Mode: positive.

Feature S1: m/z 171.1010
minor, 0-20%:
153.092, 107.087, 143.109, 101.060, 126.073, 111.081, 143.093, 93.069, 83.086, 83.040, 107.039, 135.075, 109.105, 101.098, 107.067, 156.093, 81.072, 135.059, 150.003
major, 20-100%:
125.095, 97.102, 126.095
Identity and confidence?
The ion is C9H15O3+. It comes off at 188 s.
Peaks:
153.092 = C9H13O2+
125.095 = C8H13O+
111.081 = C7H11O+
107.087 = C8H11+
101.098 = C6H13O+
101.060 = C5H9O2+
97.102 = C7H13+
93.069 = C7H9+
83.086 = C6H11+
81.072 = C6H9+

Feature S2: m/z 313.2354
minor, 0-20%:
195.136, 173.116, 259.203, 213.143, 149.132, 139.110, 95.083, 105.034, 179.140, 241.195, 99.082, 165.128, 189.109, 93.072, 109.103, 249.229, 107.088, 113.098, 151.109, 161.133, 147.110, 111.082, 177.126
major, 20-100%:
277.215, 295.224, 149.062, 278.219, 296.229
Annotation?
The ion is C18H33O4+. It comes off at 249 s.
Peaks:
295.224 = C18H31O3+
277.215 = C18H29O2+
259.203 = C18H27O+
241.195 = C18H25+
195.136 = C12H19O2+
173.116 = C9H17O3+
165.128 = C11H17O+
161.133 = C12H17+
149.132 = C11H17+
139.110 = C9H15O+
113.098 = C7H13O+
111.082 = C7H11O+
105.034 = C7H5O+
99.082 = C6H11O+

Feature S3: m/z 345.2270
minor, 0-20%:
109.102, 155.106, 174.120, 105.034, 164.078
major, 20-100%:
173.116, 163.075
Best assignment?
The ion is C18H33O6+. It comes off at 201 s.
Peaks:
173.116 = C9H17O3+
163.075 = C10H11O2+
155.106 = C9H15O2+
109.102 = C8H13+
105.034 = C7H5O+

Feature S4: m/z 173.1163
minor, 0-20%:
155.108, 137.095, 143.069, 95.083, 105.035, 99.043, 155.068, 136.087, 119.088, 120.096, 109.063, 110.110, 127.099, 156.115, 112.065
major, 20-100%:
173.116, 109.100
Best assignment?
Ion C9H17O3+, likely [M+H]+ of C9H16O3; structure open. It comes off at 197 s.
Peaks:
173.116 = C9H17O3+ precursor
155.108 = C9H15O2+
143.069 = C7H11O3+
137.095 = C9H13O+
109.100 = C8H13+
99.043 = C5H7O2+

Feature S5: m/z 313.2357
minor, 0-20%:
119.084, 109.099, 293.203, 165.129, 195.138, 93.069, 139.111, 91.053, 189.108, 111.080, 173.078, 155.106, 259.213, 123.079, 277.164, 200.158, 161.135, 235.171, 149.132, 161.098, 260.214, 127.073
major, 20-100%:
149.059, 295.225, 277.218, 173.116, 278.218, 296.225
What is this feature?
The ion is C18H33O4+. It comes off at 250 s.
Peaks:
295.225 = C18H31O3+
277.218 = C18H29O2+
235.171 = C15H23O2+
195.138 = C12H19O2+
173.116 = C9H17O3+
165.129 = C11H17O+
161.098 = C11H13O+
155.106 = C9H15O2+
149.132 = C11H17+
149.059 = C9H9O2+
139.111 = C9H15O+
123.079 = C8H11O+
119.084 = C9H11+
111.080 = C7H11O+
93.069 = C7H9+
91.053 = C7H7+

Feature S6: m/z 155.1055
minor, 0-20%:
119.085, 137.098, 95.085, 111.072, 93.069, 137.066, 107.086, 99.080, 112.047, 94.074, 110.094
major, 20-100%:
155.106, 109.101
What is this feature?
The ion is C9H15O2+. It comes off at 343 s.
Peaks:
155.106 = C9H15O2+ precursor
137.098 = C9H13O+
119.085 = C9H11+
109.101 = C8H13+
107.086 = C8H11+
99.080 = C6H11O+
95.085 = C7H11+
93.069 = C7H9+

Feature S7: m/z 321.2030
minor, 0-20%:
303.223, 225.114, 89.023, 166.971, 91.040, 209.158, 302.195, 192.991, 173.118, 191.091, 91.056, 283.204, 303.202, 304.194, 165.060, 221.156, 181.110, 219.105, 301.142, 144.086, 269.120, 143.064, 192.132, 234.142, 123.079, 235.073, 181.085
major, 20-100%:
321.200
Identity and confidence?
Not annotated. It comes off at 317 s.

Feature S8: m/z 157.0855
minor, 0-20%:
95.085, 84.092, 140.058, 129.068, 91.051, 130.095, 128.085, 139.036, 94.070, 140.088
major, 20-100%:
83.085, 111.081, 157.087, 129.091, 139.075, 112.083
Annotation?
The ion is C8H13O3+. It comes off at 158 s.
Peaks:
157.087 = C8H13O3+ precursor
139.075 = C8H11O2+
129.091 = C7H13O2+
111.081 = C7H11O+
95.085 = C7H11+
83.085 = C6H11+

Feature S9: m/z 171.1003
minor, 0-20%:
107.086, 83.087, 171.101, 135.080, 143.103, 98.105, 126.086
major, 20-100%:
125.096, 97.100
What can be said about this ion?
The ion is C9H15O3+. It comes off at 187 s.
Peaks:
171.101 = C9H15O3+ precursor
135.080 = C9H11O+
125.096 = C8H13O+
107.086 = C8H11+
97.100 = C7H13+
83.087 = C6H11+

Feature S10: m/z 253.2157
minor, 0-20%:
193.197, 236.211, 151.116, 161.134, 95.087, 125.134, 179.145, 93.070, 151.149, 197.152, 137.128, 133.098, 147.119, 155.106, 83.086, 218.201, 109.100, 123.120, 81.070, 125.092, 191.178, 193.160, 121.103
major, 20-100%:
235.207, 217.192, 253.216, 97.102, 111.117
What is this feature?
The ion is C16H29O2+. It comes off at 333 s.
Peaks:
253.216 = C16H29O2+ precursor
235.207 = C16H27O+
197.152 = C12H21O2+
193.197 = C14H25+
193.160 = C13H21O+
191.178 = C14H23+
179.145 = C12H19O+
155.106 = C9H15O2+
151.149 = C11H19+
125.134 = C9H17+
111.117 = C8H15+
109.100 = C8H13+
97.102 = C7H13+
95.087 = C7H11+
93.070 = C7H9+
83.086 = C6H11+
81.070 = C6H9+

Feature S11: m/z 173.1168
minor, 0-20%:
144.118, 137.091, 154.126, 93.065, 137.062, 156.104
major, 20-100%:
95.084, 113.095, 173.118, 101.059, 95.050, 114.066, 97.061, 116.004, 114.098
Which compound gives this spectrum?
The ion is C9H17O3+. It comes off at 216 s.
Ranked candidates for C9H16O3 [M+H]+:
(2,2,3-trimethyloxolan-3-yl) acetate, CC(=O)OC1(C)CCOC1(C)C (0.07)
1-(2-methyloxolan-2-yl)ethyl acetate, CC(=O)OC(C)C1(C)CCCO1 (0.06)
CC(=O)OCCCC1OC1(C)C (in silico) (0.03)
other (0.84)
Peaks:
173.118 = C9H17O3+ precursor
113.095 = C7H13O+
101.059 = C5H9O2+
95.084 = C7H11+
95.050 = C6H7O+

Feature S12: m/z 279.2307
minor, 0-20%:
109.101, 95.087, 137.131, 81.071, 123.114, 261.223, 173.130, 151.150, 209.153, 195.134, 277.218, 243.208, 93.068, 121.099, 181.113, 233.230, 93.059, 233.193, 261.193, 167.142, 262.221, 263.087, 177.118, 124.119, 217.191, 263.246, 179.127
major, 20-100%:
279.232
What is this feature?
The ion is C18H31O2+. It comes off at 339 s.
Peaks:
279.232 = C18H31O2+ precursor
261.223 = C18H29O+
243.208 = C18H27+
209.153 = C13H21O2+
167.142 = C11H19O+
151.150 = C11H19+
137.131 = C10H17+
109.101 = C8H13+
95.087 = C7H11+
81.071 = C6H9+

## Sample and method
Organism: Homo sapiens
Acquired on: maXis
Preparation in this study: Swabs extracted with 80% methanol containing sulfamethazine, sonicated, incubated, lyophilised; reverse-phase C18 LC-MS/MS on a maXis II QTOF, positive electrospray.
Material: skin swab
Clinical group: deceased
Method: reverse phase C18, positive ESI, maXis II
Extract: 80% methanol
Treatment: decomposition of donor body outdoors
Data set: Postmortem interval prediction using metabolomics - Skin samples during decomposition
